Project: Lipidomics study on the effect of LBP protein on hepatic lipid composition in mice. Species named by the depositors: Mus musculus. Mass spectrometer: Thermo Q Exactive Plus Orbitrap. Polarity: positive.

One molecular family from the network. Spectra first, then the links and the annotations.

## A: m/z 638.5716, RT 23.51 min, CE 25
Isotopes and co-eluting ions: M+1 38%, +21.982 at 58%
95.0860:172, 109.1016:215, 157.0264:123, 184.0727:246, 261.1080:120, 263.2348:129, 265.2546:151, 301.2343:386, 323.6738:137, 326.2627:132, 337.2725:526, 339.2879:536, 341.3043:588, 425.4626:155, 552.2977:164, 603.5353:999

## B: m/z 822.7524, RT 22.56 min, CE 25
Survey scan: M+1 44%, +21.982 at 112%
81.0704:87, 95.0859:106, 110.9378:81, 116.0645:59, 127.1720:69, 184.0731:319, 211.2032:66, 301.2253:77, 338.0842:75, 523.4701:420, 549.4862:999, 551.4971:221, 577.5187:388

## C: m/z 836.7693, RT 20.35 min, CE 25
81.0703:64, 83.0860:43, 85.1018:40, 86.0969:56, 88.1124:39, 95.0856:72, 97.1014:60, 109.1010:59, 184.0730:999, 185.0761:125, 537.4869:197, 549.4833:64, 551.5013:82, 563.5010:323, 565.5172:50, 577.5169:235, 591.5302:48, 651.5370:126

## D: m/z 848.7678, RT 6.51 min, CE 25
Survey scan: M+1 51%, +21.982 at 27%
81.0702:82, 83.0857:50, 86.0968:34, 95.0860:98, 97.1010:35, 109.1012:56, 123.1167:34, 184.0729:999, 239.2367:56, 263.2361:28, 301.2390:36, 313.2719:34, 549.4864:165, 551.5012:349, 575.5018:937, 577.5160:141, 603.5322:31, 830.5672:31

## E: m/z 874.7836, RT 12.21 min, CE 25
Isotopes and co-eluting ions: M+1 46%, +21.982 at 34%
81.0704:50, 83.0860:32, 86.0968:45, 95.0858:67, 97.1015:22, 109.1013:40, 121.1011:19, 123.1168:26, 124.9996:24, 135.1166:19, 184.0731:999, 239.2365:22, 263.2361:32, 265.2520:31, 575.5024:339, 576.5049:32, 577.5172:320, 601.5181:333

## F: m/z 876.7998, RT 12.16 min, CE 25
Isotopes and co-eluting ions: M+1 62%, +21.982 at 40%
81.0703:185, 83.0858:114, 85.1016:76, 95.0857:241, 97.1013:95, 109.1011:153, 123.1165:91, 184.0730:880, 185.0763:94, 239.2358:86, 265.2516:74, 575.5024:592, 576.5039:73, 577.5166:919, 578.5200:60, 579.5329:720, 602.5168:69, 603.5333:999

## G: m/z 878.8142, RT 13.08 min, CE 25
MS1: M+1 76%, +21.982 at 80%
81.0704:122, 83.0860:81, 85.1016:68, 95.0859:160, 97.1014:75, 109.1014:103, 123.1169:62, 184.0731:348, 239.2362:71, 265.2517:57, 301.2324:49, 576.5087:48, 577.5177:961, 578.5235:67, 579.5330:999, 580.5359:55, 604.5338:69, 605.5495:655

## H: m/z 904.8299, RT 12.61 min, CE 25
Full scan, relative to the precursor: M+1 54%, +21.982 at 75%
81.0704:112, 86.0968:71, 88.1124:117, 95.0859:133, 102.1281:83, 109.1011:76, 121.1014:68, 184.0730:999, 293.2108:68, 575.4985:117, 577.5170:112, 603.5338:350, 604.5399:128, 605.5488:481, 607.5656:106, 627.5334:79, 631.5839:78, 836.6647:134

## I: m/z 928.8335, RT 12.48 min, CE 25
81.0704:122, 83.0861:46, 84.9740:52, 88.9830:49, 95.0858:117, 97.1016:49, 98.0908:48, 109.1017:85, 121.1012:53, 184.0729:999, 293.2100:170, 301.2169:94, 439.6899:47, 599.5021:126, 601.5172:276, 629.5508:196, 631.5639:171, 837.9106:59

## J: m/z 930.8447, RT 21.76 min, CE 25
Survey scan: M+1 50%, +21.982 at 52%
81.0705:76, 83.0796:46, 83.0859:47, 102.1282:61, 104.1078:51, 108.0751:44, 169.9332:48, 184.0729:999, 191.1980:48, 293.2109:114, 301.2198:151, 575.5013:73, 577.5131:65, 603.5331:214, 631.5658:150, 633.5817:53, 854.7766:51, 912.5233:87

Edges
F vs E: delta m/z 2.0162, +H2
E vs D: delta m/z 26.0159, +C2H2
E vs C: delta m/z 38.0143, +C3H2
I vs E: delta m/z 54.0499, +C4H6
G vs F: delta m/z 2.0144, +H2
H vs F: delta m/z 28.0301, +C2H4
F vs A: delta m/z 238.2282, +C16H30O
D vs B: delta m/z 26.0154, +C2H2
J vs I: delta m/z 2.0112, +H2

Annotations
E: triacylglycerol; TG 52:3; C55H100O6; [M+NH4]+. Only the total of carbons and double bonds is known.
F: [M+NH4]+ of TG 52:2, C55H102O6 (rule-based lipid annotation).
D: [M+NH4]+ of TG 50:2, C53H98O6 (rule-based lipid annotation).
C: Level 3: TG 49:1 | C52H98O6 | [M+NH4]+.
I: Lipid: TG 56:4 (C59H106O6, [M+NH4]+).
G: [M+NH4]+ of TG 52:1, C55H104O6 (rule-based lipid annotation).
H: Precursor ion composition C57H110NO6+; no structure assigned.
A: [M+NH4]+ of DG 36:2, C39H72O5 (rule-based lipid annotation).
B: Level 3: TG 48:1 | C51H96O6 | [M+NH4]+.
J: Lipid: TG 56:3 (C59H108O6, [M+NH4]+).
